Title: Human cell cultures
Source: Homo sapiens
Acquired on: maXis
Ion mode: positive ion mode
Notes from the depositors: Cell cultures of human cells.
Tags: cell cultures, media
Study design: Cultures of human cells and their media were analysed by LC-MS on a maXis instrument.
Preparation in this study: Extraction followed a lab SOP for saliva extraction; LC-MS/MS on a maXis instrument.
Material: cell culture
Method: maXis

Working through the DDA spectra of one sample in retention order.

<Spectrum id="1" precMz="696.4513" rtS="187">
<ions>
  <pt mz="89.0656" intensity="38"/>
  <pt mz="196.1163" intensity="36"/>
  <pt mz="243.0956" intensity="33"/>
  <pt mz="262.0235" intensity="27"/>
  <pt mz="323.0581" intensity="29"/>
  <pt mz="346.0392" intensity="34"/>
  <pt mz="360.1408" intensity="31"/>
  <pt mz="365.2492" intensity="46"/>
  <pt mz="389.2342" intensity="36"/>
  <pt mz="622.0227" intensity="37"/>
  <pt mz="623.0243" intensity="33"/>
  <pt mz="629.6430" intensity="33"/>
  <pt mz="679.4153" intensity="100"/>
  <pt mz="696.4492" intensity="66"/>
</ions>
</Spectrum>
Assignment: No annotation.

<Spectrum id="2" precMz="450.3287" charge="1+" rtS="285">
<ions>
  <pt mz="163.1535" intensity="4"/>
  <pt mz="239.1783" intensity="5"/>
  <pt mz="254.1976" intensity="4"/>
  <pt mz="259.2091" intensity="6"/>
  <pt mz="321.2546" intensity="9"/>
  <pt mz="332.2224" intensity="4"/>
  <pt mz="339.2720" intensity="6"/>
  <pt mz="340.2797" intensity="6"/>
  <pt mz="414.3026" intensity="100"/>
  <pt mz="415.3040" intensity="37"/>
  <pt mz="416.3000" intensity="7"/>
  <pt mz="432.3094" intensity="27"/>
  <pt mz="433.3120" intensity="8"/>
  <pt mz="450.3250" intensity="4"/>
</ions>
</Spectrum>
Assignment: Peaks explained: 432.3094 C26H42NO4+, 414.3026 C26H40NO3+, 339.2720 C24H35O+, 259.2091 C18H27O+, 239.1783 C18H23+. [M+H]+ of C26H43NO5: Glycoursodeoxycholic acid, CC(CCC(=O)NCC(=O)O)C1CCC2C3C(O)CC4CC(O)CCC4(C)C3CCC12C, or an isomer much like it. Class: Steroids and steroid derivatives. Confidence 0.96.

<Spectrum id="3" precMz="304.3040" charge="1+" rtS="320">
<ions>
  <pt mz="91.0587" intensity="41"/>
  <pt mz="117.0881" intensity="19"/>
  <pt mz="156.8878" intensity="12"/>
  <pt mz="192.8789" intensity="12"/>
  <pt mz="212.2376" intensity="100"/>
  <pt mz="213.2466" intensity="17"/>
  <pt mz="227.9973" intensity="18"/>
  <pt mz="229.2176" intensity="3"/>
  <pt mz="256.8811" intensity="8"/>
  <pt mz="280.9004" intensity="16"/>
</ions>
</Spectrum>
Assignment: Composition C21H38N+; not identified further. Class: Benzene and substituted derivatives. Confidence 0.99.

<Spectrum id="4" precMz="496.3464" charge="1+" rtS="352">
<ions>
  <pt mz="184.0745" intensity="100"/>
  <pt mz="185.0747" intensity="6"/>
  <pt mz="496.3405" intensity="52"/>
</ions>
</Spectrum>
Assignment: Composition C24H51NO7P+; not identified further. Class: Glycerophospholipids. Confidence 0.99.

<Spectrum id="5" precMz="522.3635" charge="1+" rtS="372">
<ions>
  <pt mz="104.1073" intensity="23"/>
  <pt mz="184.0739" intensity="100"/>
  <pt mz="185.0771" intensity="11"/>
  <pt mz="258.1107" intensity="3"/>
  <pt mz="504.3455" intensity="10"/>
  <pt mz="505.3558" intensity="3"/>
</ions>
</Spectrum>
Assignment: Composition C26H53NO7P+; not identified further. Class: Glycerophospholipids. Confidence 1.00.

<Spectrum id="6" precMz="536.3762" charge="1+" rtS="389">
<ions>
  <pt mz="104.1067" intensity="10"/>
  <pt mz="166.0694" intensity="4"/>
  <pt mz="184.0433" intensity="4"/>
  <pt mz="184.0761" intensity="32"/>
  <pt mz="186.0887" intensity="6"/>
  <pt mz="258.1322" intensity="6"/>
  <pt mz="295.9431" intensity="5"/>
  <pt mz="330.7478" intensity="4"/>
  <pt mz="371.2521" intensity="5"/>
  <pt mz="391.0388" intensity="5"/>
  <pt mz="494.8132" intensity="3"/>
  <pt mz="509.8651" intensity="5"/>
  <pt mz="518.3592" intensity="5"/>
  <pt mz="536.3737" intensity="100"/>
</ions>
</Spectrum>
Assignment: Level 3: LPC 19:1 | C27H54NO7P | [M+H]+. The chain is known only by its carbons and double bonds.

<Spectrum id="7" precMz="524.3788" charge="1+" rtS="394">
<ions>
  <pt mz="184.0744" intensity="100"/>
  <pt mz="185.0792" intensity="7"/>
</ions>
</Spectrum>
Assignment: Composition C26H55NO7P+; not identified further. Class: Glycerophospholipids. Confidence 1.00.

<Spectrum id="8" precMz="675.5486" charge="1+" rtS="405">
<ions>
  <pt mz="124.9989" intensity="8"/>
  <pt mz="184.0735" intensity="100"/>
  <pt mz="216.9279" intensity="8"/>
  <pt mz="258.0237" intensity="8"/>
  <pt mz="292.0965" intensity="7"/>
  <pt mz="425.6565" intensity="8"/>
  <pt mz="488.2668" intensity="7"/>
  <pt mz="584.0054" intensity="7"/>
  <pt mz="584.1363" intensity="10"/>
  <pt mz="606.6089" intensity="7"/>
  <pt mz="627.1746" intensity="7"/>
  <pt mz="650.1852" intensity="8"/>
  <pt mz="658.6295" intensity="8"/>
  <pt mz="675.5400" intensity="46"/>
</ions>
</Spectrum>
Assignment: Level 3: SM 32:1;O2 | C37H75N2O6P | [M+H]+.

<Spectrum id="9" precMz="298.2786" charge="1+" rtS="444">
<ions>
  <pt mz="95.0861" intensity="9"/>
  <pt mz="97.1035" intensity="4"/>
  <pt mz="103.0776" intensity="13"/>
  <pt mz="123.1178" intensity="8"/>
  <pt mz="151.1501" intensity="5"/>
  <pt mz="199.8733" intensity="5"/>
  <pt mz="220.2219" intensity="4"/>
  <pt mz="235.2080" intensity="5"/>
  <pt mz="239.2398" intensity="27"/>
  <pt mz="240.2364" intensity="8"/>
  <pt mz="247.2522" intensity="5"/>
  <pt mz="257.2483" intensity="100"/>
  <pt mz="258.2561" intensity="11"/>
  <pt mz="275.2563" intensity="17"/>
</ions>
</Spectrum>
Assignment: Composition C18H36NO2+; not identified further. Confidence 0.95.

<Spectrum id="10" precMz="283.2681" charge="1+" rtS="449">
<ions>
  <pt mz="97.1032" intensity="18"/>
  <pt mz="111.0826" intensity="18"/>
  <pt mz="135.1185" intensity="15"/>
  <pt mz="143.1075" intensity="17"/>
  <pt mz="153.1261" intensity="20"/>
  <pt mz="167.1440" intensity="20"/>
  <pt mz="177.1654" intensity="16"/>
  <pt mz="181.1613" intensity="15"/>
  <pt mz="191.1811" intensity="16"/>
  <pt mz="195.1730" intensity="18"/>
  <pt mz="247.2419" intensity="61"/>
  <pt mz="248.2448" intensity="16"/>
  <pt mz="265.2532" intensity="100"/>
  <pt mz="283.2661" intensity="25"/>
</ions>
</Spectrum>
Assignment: Composition C18H35O2+; not identified further. Confidence 1.00.

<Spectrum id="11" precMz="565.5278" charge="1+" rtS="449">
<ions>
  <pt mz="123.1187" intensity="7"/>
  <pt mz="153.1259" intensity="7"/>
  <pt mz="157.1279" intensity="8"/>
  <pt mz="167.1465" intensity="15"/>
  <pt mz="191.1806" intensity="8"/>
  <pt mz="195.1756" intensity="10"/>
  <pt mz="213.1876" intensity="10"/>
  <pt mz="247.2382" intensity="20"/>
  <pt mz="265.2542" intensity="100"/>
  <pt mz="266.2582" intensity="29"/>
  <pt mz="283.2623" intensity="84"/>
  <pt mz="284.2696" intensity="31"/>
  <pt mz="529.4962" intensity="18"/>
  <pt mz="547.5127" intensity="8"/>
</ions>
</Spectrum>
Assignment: Fragments: 283.2623 C18H35O2+, 265.2542 C18H33O+. Composition C36H69O4+; not identified further. Confidence 1.00.
